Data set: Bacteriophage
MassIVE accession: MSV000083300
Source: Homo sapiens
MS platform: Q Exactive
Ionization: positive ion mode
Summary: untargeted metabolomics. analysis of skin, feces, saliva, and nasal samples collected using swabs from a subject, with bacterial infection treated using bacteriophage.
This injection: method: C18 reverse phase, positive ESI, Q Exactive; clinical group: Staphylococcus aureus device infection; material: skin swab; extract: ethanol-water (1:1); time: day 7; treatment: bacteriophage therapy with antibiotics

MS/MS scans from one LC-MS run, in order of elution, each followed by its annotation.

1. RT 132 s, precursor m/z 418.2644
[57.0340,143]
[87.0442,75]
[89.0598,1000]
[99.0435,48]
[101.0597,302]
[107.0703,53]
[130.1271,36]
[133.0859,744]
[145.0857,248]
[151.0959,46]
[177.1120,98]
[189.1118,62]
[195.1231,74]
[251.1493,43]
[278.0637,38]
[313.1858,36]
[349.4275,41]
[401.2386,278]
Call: Likely formula C17H36O10 ([M+NH4]+, ion C17H40NO10+). Confidence 0.99.
Chance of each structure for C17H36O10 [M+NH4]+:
- OCCOCCOCCOCCOCCOCC(O)COCCOCCO (in silico), p=8%
- OCCOCCOCCOCCOCC(O)COCCOCCOCCO (in silico), p=7%
- not listed, p=85%
Peak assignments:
- 401.2386 = C17H37O10+
- 195.1231 = C8H19O5+
- 189.1118 = C9H17O4+
- 177.1120 = C8H17O4+
- 151.0959 = C6H15O4+
- 145.0857 = C7H13O3+
- 133.0859 = C6H13O3+
- 107.0703 = C4H11O3+
- 101.0597 = C5H9O2+
- 99.0435 = C5H7O2+
- 89.0598 = C4H9O2+
- 87.0442 = C4H7O2+
- 57.0340 = C3H5O+

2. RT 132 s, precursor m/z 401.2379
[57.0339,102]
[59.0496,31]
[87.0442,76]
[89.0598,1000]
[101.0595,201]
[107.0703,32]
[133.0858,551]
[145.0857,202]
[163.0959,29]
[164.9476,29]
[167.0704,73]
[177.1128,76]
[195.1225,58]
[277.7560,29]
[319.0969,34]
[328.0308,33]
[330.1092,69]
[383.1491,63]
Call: Likely formula C17H36O10 ([M+H]+, ion C17H37O10+). Confidence 0.98.
Chance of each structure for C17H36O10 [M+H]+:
- OCCOCCOCCOCCOCC(O)COCCOCCOCCO (in silico), p=8%
- OCCOCCOCCOCCOCC(CO)OCCOCCOCCO (in silico), p=3%
- not listed, p=89%
Peak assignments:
- 195.1225 = C8H19O5+
- 177.1128 = C8H17O4+
- 167.0704 = C9H11O3+
- 145.0857 = C7H13O3+
- 133.0858 = C6H13O3+
- 101.0595 = C5H9O2+
- 89.0598 = C4H9O2+
- 87.0442 = C4H7O2+
- 57.0339 = C3H5O+

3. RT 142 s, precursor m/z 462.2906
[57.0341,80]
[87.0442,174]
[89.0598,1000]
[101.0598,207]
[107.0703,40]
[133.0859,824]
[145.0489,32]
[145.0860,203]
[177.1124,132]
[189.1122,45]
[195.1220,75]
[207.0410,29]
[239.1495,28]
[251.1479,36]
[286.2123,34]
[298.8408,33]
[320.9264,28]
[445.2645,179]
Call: Likely formula C19H40O11 ([M+NH4]+, ion C19H44NO11+). Confidence 0.98.
Chance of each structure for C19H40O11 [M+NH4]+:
- OCCOCCOCCOCCOCC(O)COCCOCCOCCOCCO (in silico), p=6%
- OCCOCCOCCOCCOCCOCC(O)COCCOCCOCCO (in silico), p=5%
- not listed, p=89%
Peak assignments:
- 445.2645 = C19H41O11+
- 195.1220 = C8H19O5+
- 189.1122 = C9H17O4+
- 177.1124 = C8H17O4+
- 145.0860 = C7H13O3+
- 133.0859 = C6H13O3+
- 107.0703 = C4H11O3+
- 101.0598 = C5H9O2+
- 89.0598 = C4H9O2+
- 87.0442 = C4H7O2+
- 57.0341 = C3H5O+

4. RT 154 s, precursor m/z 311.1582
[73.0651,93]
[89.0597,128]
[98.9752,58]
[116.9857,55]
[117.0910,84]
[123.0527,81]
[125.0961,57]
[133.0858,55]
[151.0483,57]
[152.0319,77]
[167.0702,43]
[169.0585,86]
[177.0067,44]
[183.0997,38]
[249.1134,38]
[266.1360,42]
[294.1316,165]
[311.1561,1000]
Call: Likely formula C13H24N2O5 ([M+Na]+, ion C13H24N2NaO5+). Likely class: Carboxylic acids and derivatives. Confidence 0.93.
Chance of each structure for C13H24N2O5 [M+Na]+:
- 5-amino-2-(3-hydroxyoctanoylamino)-5-oxopentanoic acid, CCCCCC(O)CC(=O)NC(CCC(N)=O)C(=O)O (in silico), p=15%
- CC(C)CCC(O)CC(=O)NC(CCC(N)=O)C(=O)O (in silico), p=3%
- not listed, p=82%
Peak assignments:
- 311.1561 = precursor
- 294.1316 = C13H21NNaO5+
- 266.1360 = C12H21NNaO4+
- 183.0997 = C8H16NaO3+
- 169.0585 = C5H10N2NaO3+
- 167.0702 = C9H11O3+
- 152.0319 = C5H7NNaO3+
- 151.0483 = C5H8N2NaO2+
- 133.0858 = C6H13O3+
- 125.0961 = C8H13O+
- 123.0527 = C4H8N2NaO+
- 117.0910 = C6H13O2+
- 89.0597 = C4H9O2+
- 73.0651 = C4H9O+

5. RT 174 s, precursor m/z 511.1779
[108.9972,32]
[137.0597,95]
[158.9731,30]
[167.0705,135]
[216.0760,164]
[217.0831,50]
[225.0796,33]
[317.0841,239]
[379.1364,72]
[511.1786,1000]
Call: Likely formula C22H32O12 ([M+Na]+, ion C22H32NaO12+). Confidence 0.93.
Chance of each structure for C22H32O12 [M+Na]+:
- C=CCc1cc(OC)c(OC2OC(COC3OCC(O)(CO)C3O)C(O)C(O)C2O)c(OC)c1 (in silico), p=6%
- CC=Cc1cc(OC)c(OC2OC(COC3OCC(O)C(O)C3O)C(O)C(O)C2O)c(OC)c1, p=4%
- not listed, p=90%
Peak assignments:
- 511.1786 = precursor
- 379.1364 = C17H24NaO8+
- 317.0841 = C11H18NaO9+
- 217.0831 = C11H14NaO3+
- 216.0760 = C11H13NaO3+•
- 167.0705 = C9H11O3+
- 137.0597 = C8H9O2+

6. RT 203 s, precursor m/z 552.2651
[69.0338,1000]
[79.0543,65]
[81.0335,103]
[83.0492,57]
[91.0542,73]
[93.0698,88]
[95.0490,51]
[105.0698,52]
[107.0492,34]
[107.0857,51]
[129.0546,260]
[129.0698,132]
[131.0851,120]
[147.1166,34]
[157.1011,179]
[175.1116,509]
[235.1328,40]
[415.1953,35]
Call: Best formula C24H38O13 as [M+NH4]+; not identified further.
Peak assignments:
- 235.1328 = C14H19O3+
- 175.1116 = C12H15O+
- 157.1011 = C12H13+
- 131.0851 = C10H11+
- 129.0698 = C10H9+
- 129.0546 = C6H9O3+
- 107.0857 = C8H11+
- 105.0698 = C8H9+
- 95.0490 = C6H7O+
- 93.0698 = C7H9+
- 91.0542 = C7H7+
- 83.0492 = C5H7O+
- 81.0335 = C5H5O+
- 79.0543 = C6H7+
- 69.0338 = C4H5O+

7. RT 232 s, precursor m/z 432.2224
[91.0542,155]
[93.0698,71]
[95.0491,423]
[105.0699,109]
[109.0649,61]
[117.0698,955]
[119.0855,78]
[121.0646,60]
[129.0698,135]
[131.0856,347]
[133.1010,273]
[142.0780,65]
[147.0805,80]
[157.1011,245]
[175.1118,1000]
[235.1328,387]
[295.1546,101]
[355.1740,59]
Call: Likely formula C20H30O9 ([M+NH4]+, ion C20H34NO9+). Confidence 0.97.
Peak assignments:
- 355.1740 = C18H27O7+
- 295.1546 = C16H23O5+
- 235.1328 = C14H19O3+
- 175.1118 = C12H15O+
- 157.1011 = C12H13+
- 147.0805 = C10H11O+
- 133.1010 = C10H13+
- 131.0856 = C10H11+
- 129.0698 = C10H9+
- 121.0646 = C8H9O+
- 119.0855 = C9H11+
- 117.0698 = C9H9+
- 109.0649 = C7H9O+
- 105.0699 = C8H9+
- 95.0491 = C6H7O+
- 93.0698 = C7H9+
- 91.0542 = C7H7+

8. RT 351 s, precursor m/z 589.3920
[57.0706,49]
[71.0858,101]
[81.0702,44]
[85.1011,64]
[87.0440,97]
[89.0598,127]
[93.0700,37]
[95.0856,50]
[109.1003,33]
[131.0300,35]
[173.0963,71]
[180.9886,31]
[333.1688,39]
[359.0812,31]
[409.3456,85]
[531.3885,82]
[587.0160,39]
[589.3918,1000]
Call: Likely formula C29H58O10 ([M+Na]+, ion C29H58NaO10+). Another ion of the same compound would help confirm this. Confidence 0.93.
Peak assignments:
- 589.3918 = precursor
- 531.3885 = C29H55O8+
- 173.0963 = C12H13O+
- 109.1003 = C8H13+
- 95.0856 = C7H11+
- 93.0700 = C7H9+
- 89.0598 = C4H9O2+
- 87.0440 = C4H7O2+
- 85.1011 = C6H13+
- 81.0702 = C6H9+
- 71.0858 = C5H11+
- 57.0706 = C4H9+
